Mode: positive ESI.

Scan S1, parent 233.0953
55.0181, 26 "C3H3O+" | 55.0545, 15 "C4H7+" | 58.9952, 28 "C2H3S+" | 70.0652, 10 "C4H8N+" | 72.0809, 27 "C4H10N+" | 74.0060, 58 "C2H4NS+" | 79.0543, 12 "C6H7+" | 84.0445, 17 "C4H6NO+" | 85.0397, 12 "C3H5N2O+" | 87.0264, 36 "C4H7S+" | 112.0394, 18 "C5H6NO2+" | 113.0420, 28 "C6H9S+" | 130.0501, 91 "C5H8NO3+" | 130.0682, 75 "C6H12NS+" | 130.0851, 13 | 177.0328, 10 "C5H9N2O3S+ (C4H8 lost)" | 216.0688, 67 "C9H14NO3S+ (NH3 lost)" | 233.0953, 100 "C9H17N2O3S+ precursor"
Annotation: C9H17N2O3S+; most likely C9H16N2O3S as [M+H]+. No structure assigned. Class: Carboxylic acids and derivatives. tR 134 s. CE 57.

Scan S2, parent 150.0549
53.0387, 7 "C4H5+ (C4H3NO2 lost)" | 65.0387, 8 "C5H5+ (C3H3NO2 lost)" | 67.0543, 20 "C5H7+ (C3HNO2 lost)" | 79.0542, 2 "C6H7+ (C2HNO2 lost)" | 80.1064, 1 | 90.9029, 2 | 93.0574, 3 | 94.0651, 43 "C6H8N+ (C2O2 lost)" | 95.0491, 2 "C6H7O+ (C2HNO lost)" | 106.0652, 11 "C7H8N+ (CO2 lost)" | 122.0600, 27 "C7H8NO+ (CO lost)" | 134.0958, 3 | 150.0549, 100 "C8H8NO2+ precursor"
Annotation: The ion is C8H8NO2+. Class: Pyridines and derivatives. tR 114 s. CE 57.

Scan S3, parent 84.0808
56.0496, 47 "C3H6N+ (C2H4 lost)" | 57.0685, 15 | 84.0809, 100 "C5H10N+ precursor"
Annotation: The ion is C5H10N+. May be an in-source fragment. tR 87 s. CE 57.

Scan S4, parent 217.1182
53.0387, 4 | 54.0422, 4 | 55.0544, 4 | 71.0491, 8 "C4H7O+" | 86.0600, 31 "C4H8NO+" | 95.0490, 8 "C6H7O+" | 96.0523, 7 | 99.0439, 9 "C5H7O2+" | 104.0706, 100 "C4H10NO2+" | 106.0478, 4 | 114.0550, 33 "C5H8NO2+" | 135.0092, 4 | 142.9958, 7 | 143.9994, 8 | 153.0191, 3 | 160.0222, 7 | 161.0259, 9 | 175.1075, 4
Annotation: C9H17N2O4+; most likely C9H16N2O4 as [M+H]+. No structure assigned. Class: Carboxylic acids and derivatives. tR 76 s. CE 57.
Candidates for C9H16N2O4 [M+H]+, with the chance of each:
- methyl (2S)-2-[[(2S)-2-acetamidopropanoyl]amino]propanoate, COC(=O)C(C)NC(=O)C(C)NC(C)=O (0.11)
- ethyl 2-(2-acetamidopropanoylamino)acetate, CCOC(=O)CNC(=O)C(C)NC(C)=O (0.05)
- other (0.84)

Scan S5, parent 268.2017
57.0700, 7 "C4H9+" | 74.0963, 6 "C4H12N+" | 121.0395, 4 | 130.1590, 100 "C8H20N+" | 139.0503, 4 "C6H7N2O2+"
Annotation: C14H26N3O2+; most likely C14H25N3O2 as [M+H]+. No structure assigned. tR 105 s. CE 57.

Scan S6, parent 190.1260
50.9902, 1 | 53.0025, 1 | 57.0701, 16 "C4H9+" | 59.9904, 8 "CH2NS+" | 62.9902, 1 | 78.0009, 26 "CH4NOS+" | 86.0964, 5 "C5H12N+" | 134.0634, 25 "C5H12NOS+ (C4H8 lost)" | 148.0790, 2 "C6H14NOS+ (C3H6 lost)" | 190.1259, 100 "C9H20NOS+ precursor"
Annotation: C9H20NOS+; most likely C9H19NOS as [M+H]+. No structure assigned. tR 63 s. CE 57.

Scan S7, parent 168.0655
53.0387, 4 | 65.0387, 4 "C5H5+" | 67.0543, 11 "C5H7+" | 93.0573, 2 | 94.0651, 17 "C6H8N+ (C2H2O3 lost)" | 95.0492, 2 | 106.0652, 3 | 122.0600, 11 "C7H8NO+ (CH2O2 lost)" | 150.0549, 100 "C8H8NO2+ (H2O lost)" | 168.0655, 39 "C8H10NO3+ precursor"
Annotation: C8H10NO3+; most likely C8H9NO3 as [M+H]+. No structure assigned. Class: Pyridines and derivatives. tR 118 s. CE 57.
Candidates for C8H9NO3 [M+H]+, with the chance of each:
- Pyridoxal, Cc1ncc(CO)c(C=O)c1O (0.15)
- other (0.85)

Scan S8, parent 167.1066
55.0545, 18 "C4H7+" | 67.0543, 45 "C5H7+" | 71.0490, 23 "C4H7O+ (C6H8O lost)" | 79.0543, 35 "C6H7+ (C4H8O2 lost)" | 81.0698, 100 "C6H9+ (C4H6O2 lost)" | 91.0542, 18 "C7H7+ (C3H8O2 lost)" | 93.0694, 22 "C7H9+ (C3H6O2 lost)" | 95.0853, 28 "C7H11+ (C3H4O2 lost)" | 105.0700, 12 "C8H9+ (C2H6O2 lost)" | 107.0852, 24 "C8H11+ (C2H4O2 lost)" | 109.0649, 74 "C7H9O+ (C3H6O lost)" | 109.1008, 14 "C8H13+ (C2H2O2 lost)" | 111.0438, 12 "C6H7O2+ (C4H8 lost)" | 123.0805, 61 "C8H11O+ (C2H4O lost)" | 123.1166, 24 "C9H15+ (CO2 lost)" | 128.9508, 14 | 133.1013, 16 | 151.0747, 13 "C9H11O2+ (CH4 lost)"
Annotation: C10H15O2+; most likely C10H14O2 as [M+H]+. No structure assigned. tR 82 s. CE 57.

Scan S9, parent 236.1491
69.0336, 12 "C4H5O+" | 113.0597, 100 "C6H9O2+" | 189.8810, 1 | 212.8973, 1 | 219.1225, 3
Annotation: The ion is C10H22NO5+. tR 64 s. CE 57.

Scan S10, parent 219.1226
69.0336, 17 "C4H5O+" | 113.0597, 100 "C6H9O2+"
Annotation: C10H19O5+; most likely C10H18O5 as [M+H]+. No structure assigned. tR 65 s. CE 57.

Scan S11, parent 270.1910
59.0493, 67 "C3H7O+" | 89.0596, 33 "C4H9O2+" | 103.0752, 52 "C5H11O2+ (*CCOCCOC)" | 133.0858, 24 "C6H13O3+" | 147.1013, 23 "C7H15O3+ (*CCOCCOCCOC)" | 165.1124, 2 | 177.1119, 7 "C8H17O4+ (C3H11NO2 lost)" | 226.9127, 2 | 253.1341, 2 | 253.1644, 100 "C11H25O6+ (NH3 lost)"
Annotation: C11H24O6, seen as [M+NH4]+; assigned to 2,5,8,11,14-Pentaoxahexadecan-16-ol, COCCOCCOCCOCCOCCO. tR 76 s. CE 57.
Candidates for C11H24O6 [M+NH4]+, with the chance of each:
- 2,5,8,11,14-Pentaoxahexadecan-16-ol, COCCOCCOCCOCCOCCO (0.90)
- other (0.10)

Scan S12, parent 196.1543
55.0181, 16 "C3H3O+" | 55.0545, 100 "C4H7+" | 57.0700, 16 "C4H9+" | 67.0544, 99 "C5H7+" | 69.0700, 40 "C5H9+" | 70.0651, 23 | 73.0648, 27 "C4H9O+" | 79.0543, 46 "C6H7+" | 81.0699, 94 "C6H9+" | 83.0855, 21 "C6H11+" | 84.0444, 67 | 84.0805, 16 | 89.0597, 22 "C4H9O2+" | 91.0544, 21 "C7H7+" | 93.0699, 23 "C7H9+" | 95.0855, 70 "C7H11+" | 117.0910, 32 "C6H13O2+ (C2H9NO2 lost)" | 179.1276, 22 "C8H19O4+ (NH3 lost)"
Annotation: The ion is C8H22NO4+. Class: Organooxygen compounds. Another ion of the same compound would help confirm this. tR 70 s. CE 57.

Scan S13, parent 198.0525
53.0389, 2 | 55.0181, 2 | 55.0545, 21 "C4H7+" | 57.0701, 6 "C4H9+" | 67.0545, 2 | 69.0699, 8 "C5H9+" | 71.0492, 3 | 72.0807, 1 | 79.0545, 3 | 81.0699, 3 | 83.0494, 7 "C5H7O+" | 83.0857, 7 | 93.0698, 2 | 95.0857, 3 | 97.1010, 4 | 98.9844, 8 "H4O4P+ (C5H9NO lost)" | 181.0260, 100 "C5H10O5P+ (NH3 lost)" | 198.0534, 2 "C5H13NO5P+ precursor"
Annotation: The ion is C5H13NO5P+. Another ion of the same compound would help confirm this. tR 74 s. CE 57.

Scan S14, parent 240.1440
55.9346, 5 | 56.9423, 4 | 59.0494, 6 "C3H7O+" | 70.9581, 5 | 72.9373, 7 | 73.0284, 100 "C3H5O2+" | 87.0443, 9 "C4H7O2+" | 89.0598, 38 "C4H9O2+" | 90.9477, 7 | 117.0907, 4 "C6H13O2+" | 133.0860, 17 "C6H13O3+" | 175.0964, 8 "C8H15O4+ (CH7NO2 lost)" | 177.1122, 6 "C8H17O4+ (CH5NO2 lost)" | 195.1227, 75 "C8H19O5+ (CH3NO lost)" | 196.0425, 5 | 205.1081, 5 | 223.1178, 31 "C9H19O6+ (NH3 lost)" | 223.1529, 8
Annotation: The ion is C9H22NO6+. Class: Carboxylic acids and derivatives. tR 70 s. CE 57.

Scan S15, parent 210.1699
53.0389, 2 | 57.0338, 4 | 59.0493, 100 "C3H7O+" | 71.0604, 1 | 87.0441, 11 "C4H7O2+" | 89.0598, 4 | 95.0492, 7 "C6H7O+" | 105.0444, 2 | 107.0703, 10 "C4H11O3+" | 117.0910, 21 "C6H13O2+ (C3H11NO2 lost)" | 131.0704, 7 | 141.0003, 6 | 169.0621, 1 | 175.1329, 2 | 186.9789, 6 | 192.0830, 2 | 193.1432, 15 "C9H21O4+ (NH3 lost)"
Annotation: C9H24NO4+; most likely C9H20O4 as [M+NH4]+. No structure assigned. Class: Organooxygen compounds. tR 72 s. CE 57.
Candidates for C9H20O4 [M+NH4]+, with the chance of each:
- 1-[2-(2-hydroxypropoxy)propoxy]propan-2-ol, CC(O)COCC(C)OCC(C)O (0.14)
- 3-[3-(3-hydroxypropoxy)propoxy]propan-1-ol, OCCCOCCCOCCCO (0.12)
- 2-[2-(2-hydroxypropoxy)propoxy]propan-1-ol, CC(O)COC(C)COC(C)CO (0.07)
- other (0.67)

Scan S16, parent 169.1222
55.0546, 9 "C4H7+" | 57.0337, 7 "C3H5O+" | 67.0543, 14 "C5H7+" | 69.0702, 8 "C5H9+" | 72.9371, 12 | 79.0541, 19 "C6H7+ (C4H10O2 lost)" | 81.0699, 54 "C6H9+ (C4H8O2 lost)" | 85.0648, 9 "C5H9O+ (C5H8O lost)" | 93.0695, 8 "C7H9+ (C3H8O2 lost)" | 95.0856, 10 "C7H11+ (C3H6O2 lost)" | 109.0649, 100 "C7H9O+ (C3H8O lost)" | 109.1012, 11 "C8H13+ (C2H4O2 lost)" | 111.0442, 15 "C6H7O2+ (C4H10 lost)" | 113.9636, 10 | 123.0805, 58 "C8H11O+ (C2H6O lost)" | 127.9675, 7 | 151.1114, 6 "C10H15O+ (H2O lost)" | 159.9685, 6
Annotation: The ion is C10H17O2+. tR 63 s. CE 57.

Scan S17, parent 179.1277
59.0494, 2 | 67.9350, 2 | 73.0285, 31 "C3H5O2+" | 73.0648, 100 "C4H9O+" | 89.0597, 61 "C4H9O2+ (C4H10O2 lost)" | 91.0753, 3 | 96.8968, 1 | 107.0706, 1 | 117.0910, 36 "C6H13O2+ (C2H6O2 lost)" | 132.9584, 1 | 133.0859, 9 "C6H13O3+ (C2H6O lost)" | 155.9335, 2 | 155.9745, 2 | 179.1274, 2 "C8H19O4+ precursor"
Annotation: The ion is C8H19O4+. Class: Organooxygen compounds. tR 69 s. CE 57.

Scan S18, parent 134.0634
50.9901, 1 "H3OS+ (C5H9N lost)" | 56.0497, 7 "C3H6N+ (C2H6OS lost)" | 59.9904, 29 "CH2NS+ (C4H10O lost)" | 72.0807, 1 | 78.0008, 5 "CH4NOS+ (C4H8 lost)" | 84.0807, 1 | 88.0216, 32 "C3H6NS+ (C2H6O lost)" | 92.9000, 7 | 105.0245, 2 | 106.0321, 18 "C3H8NOS+ (C2H4 lost)" | 110.9110, 1 | 116.0528, 10 "C5H10NS+ (H2O lost)" | 117.0610, 1 | 134.0634, 100 "C5H12NOS+ precursor"
Annotation: C5H12NOS+; most likely C5H11NOS as [M+H]+. No structure assigned. tR 78 s. CE 57.

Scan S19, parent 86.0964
52.9068, 9 | 56.0496, 12 "C3H6N+ (C2H6 lost)" | 58.0653, 100 "C3H8N+ (C2H4 lost)" | 68.0497, 26 | 69.0702, 12 "C5H9+ (NH3 lost)" | 86.0964, 87 "C5H12N+ precursor"
Annotation: C5H12N+; most likely C5H11N as [M+H]+. No structure assigned. tR 82 s. CE 57.
Candidates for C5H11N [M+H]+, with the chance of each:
- 2-ethyl-2-methylaziridine, CCC1(C)CN1 (0.06)
- 2-ethyl-1-methylaziridine, CCC1CN1C (0.05)
- other (0.89)

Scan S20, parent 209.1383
59.0493, 100 "C3H7O+" | 89.0597, 47 "C4H9O2+" | 103.0754, 70 "C5H11O2+" | 117.9598, 1 | 121.0859, 2 | 133.0859, 17 "C6H13O3+ (C3H8O2 lost)" | 147.1016, 6 "C7H15O3+ (C2H6O2 lost)" | 165.1131, 2 | 177.1129, 1 | 209.1375, 12 "C9H21O5+ precursor"
Annotation: The ion is C9H21O5+. Class: Organooxygen compounds. tR 74 s. CE 57.

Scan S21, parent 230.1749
55.0544, 10 "C4H7+" | 57.0700, 4 | 67.0543, 5 "C5H7+" | 69.0699, 12 "C5H9+" | 79.0542, 4 | 81.0699, 8 "C6H9+" | 83.0855, 11 "C6H11+" | 93.0698, 5 "C7H9+" | 95.0855, 3 | 97.0648, 4 | 107.0856, 4 "C8H11+" | 111.0805, 3 | 149.1326, 6 "C11H17+ (CH7NO3 lost)" | 166.1590, 8 "C11H20N+ (CH2O2 + H2O lost)" | 167.1433, 4 "C11H19O+ (CH5NO2 lost)" | 184.1695, 4 | 194.1537, 3 | 212.1643, 100 "C12H22NO2+ (H2O lost)"
Annotation: C12H24NO3+; most likely C12H23NO3 as [M+H]+. No structure assigned. tR 81 s. CE 57.
Candidates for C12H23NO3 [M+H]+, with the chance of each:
- 12-amino-12-oxododecanoic acid, NC(=O)CCCCCCCCCCC(=O)O (in silico) (0.21)
- other (0.79)

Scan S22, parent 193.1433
57.0337, 5 "C3H5O+" | 59.0493, 100 "C3H7O+" | 87.0441, 1 | 117.0909, 5 "C6H13O2+ (C3H8O2 lost)"
Annotation: C9H21O4+; most likely C9H20O4 as [M+H]+. No structure assigned. Class: Organooxygen compounds. tR 72 s. CE 57.
Candidates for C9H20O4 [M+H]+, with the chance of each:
- 2-[2-(2-hydroxypropoxy)propoxy]propan-1-ol, CC(O)COC(C)COC(C)CO (0.21)
- 3-[3-(3-hydroxypropoxy)propoxy]propan-1-ol, OCCCOCCCOCCCO (0.13)
- 1-[2-(2-hydroxypropoxy)propoxy]propan-2-ol, CC(O)COCC(C)OCC(C)O (0.05)
- other (0.61)

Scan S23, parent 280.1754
55.9346, 1 | 69.0336, 11 "C4H5O+" | 113.0597, 100 "C6H9O2+" | 256.8426, 1 | 263.1486, 5 "C12H23O6+ (NH3 lost)" | 274.8533, 3
Annotation: The ion is C12H26NO6+. tR 65 s. CE 57.

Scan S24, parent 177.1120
79.0541, 3 | 80.0493, 10 | 87.0437, 3 | 89.0596, 100 "C4H9O2+ (C4H8O2 lost)" | 91.0541, 4 "C7H7+ (CH10O4 lost)" | 93.0697, 3 | 94.8996, 9 | 107.0852, 2 | 111.9710, 2 | 121.1012, 2 | 133.0860, 5 "C6H13O3+ (C2H4O lost)" | 135.9267, 3 | 142.0538, 2 | 149.0227, 2 | 149.0955, 2 | 153.9366, 13 | 159.1171, 3 | 177.1119, 21 "C8H17O4+ precursor"
Annotation: The ion is C8H17O4+. tR 82 s. CE 57.

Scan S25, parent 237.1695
55.9345, 1 | 56.9424, 2 | 57.0337, 3 | 59.0493, 100 "C3H7O+" | 72.9372, 1 | 87.0440, 4 "C4H7O2+" | 103.0754, 33 "C5H11O2+" | 117.0912, 6 "C6H13O2+" | 161.1173, 5 "C8H17O3+ (C3H8O2 lost)" | 179.1284, 1 | 196.1695, 1 | 198.8543, 1 | 237.1695, 5 "C11H25O5+ precursor"
Annotation: C11H25O5+; most likely C11H24O5 as [M+H]+. No structure assigned. Class: Organooxygen compounds. tR 72 s. CE 57.

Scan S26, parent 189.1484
55.0545, 9 "C4H7+" | 61.9279, 6 | 67.0543, 22 "C5H7+" | 69.0700, 11 "C5H9+" | 71.0492, 100 "C4H7O+" | 79.0542, 16 "C6H7+" | 81.0699, 11 "C6H9+" | 85.0648, 14 "C5H9O+" | 91.0541, 8 "C7H7+ (C3H14O3 lost)" | 93.0698, 15 "C7H9+ (C3H12O3 lost)" | 97.0648, 5 "C6H9O+ (C4H12O2 lost)" | 107.0855, 12 "C8H11+ (C2H10O3 lost)" | 109.1013, 9 "C8H13+ (C2H8O3 lost)" | 120.9648, 10 | 121.9725, 8 | 135.1167, 15 "C10H15+ (3 H2O lost)" | 153.1275, 8 "C10H17O+ (2 H2O lost)" | 171.1377, 43 "C10H19O2+ (H2O lost)"
Annotation: C10H21O3+; most likely C10H20O3 as [M+H]+. No structure assigned. tR 82 s. CE 57.
Candidates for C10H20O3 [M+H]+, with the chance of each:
- 10-Hydroxydecanoic acid, O=C(O)CCCCCCCCCO (0.06)
- 2,6-Dimethyl-7-octene-2,3,6-triol, C=CC(C)(O)CCC(O)C(C)(C)O (0.04)
- other (0.90)

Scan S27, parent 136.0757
59.9305, 10 | 65.0386, 11 "C5H5+ (C3H5NO lost)" | 67.0293, 9 | 91.0543, 23 "C7H7+ (CH3NO lost)" | 92.0242, 18 | 93.0572, 13 "C6H7N+•" | 94.0406, 6 | 94.0652, 100 "C6H8N+ (C2H2O lost)" | 94.9000, 31 | 95.0491, 10 "C6H7O+ (C2H3N lost)" | 109.0110, 26 | 109.0515, 8 | 112.9101, 9 | 118.0648, 7 "C8H8N+ (H2O lost)" | 119.0353, 56 | 136.0754, 46 "C8H10NO+ precursor"
Annotation: The ion is C8H10NO+. tR 63 s. CE 57.

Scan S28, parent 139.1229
54.9471, 17 | 55.0545, 8 "C4H7+ (C4H8N2 lost)" | 56.9426, 5 | 57.9350, 12 | 68.0496, 6 "C4H6N+ (C4H9N lost)" | 70.0652, 100 "C4H8N+ (C4H7N lost)" | 70.9419, 9 | 79.0543, 8 "C6H7+ (C2H8N2 lost)" | 81.0700, 7 "C6H9+ (C2H6N2 lost)" | 84.0809, 5 "C5H10N+ (C3H5N lost)" | 95.0603, 16 "C5H7N2+ (C3H8 lost)" | 98.0964, 15 "C6H12N+ (C2H3N lost)" | 109.0760, 51 "C6H9N2+ (C2H6 lost)" | 110.0838, 20 | 111.0917, 50 "C6H11N2+ (C2H4 lost)" | 123.0918, 6 "C7H11N2+ (CH4 lost)" | 124.0995, 5 | 139.1230, 17 "C8H15N2+ precursor"
Annotation: The ion is C8H15N2+. tR 62 s. CE 57.

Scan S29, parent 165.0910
55.0546, 26 "C4H7+" | 67.0544, 100 "C5H7+ (C5H6O2 lost)" | 72.0444, 32 | 72.9372, 63 | 79.0544, 34 "C6H7+ (C4H6O2 lost)" | 81.0700, 38 "C6H9+ (C4H4O2 lost)" | 90.9477, 30 | 91.0545, 51 "C7H7+ (C3H6O2 lost)" | 95.0495, 27 "C6H7O+ (C4H6O lost)" | 98.9843, 30 | 105.0705, 32 "C8H9+ (C2H4O2 lost)" | 113.9637, 37 | 114.9654, 37 | 119.0854, 50 "C9H11+ (CH2O2 lost)" | 123.0805, 77 "C8H11O+ (C2H2O lost)" | 137.0962, 76 "C9H13O+ (CO lost)" | 147.0809, 51 "C10H11O+ (H2O lost)" | 165.0914, 75 "C10H13O2+ precursor"
Annotation: The ion is C10H13O2+. tR 65 s. CE 57.

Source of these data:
Sample origin: Homo sapiens; Rickettsia parkeri
Instrument: Thermo Q Exactive HF hybrid Orbitrap
Treatment: Rickettsia parkeri infection
Material: A549 cells
Strain: A549
Time: 4 days
Sample metadata: genotype: Rickettsia parkeri & human
Data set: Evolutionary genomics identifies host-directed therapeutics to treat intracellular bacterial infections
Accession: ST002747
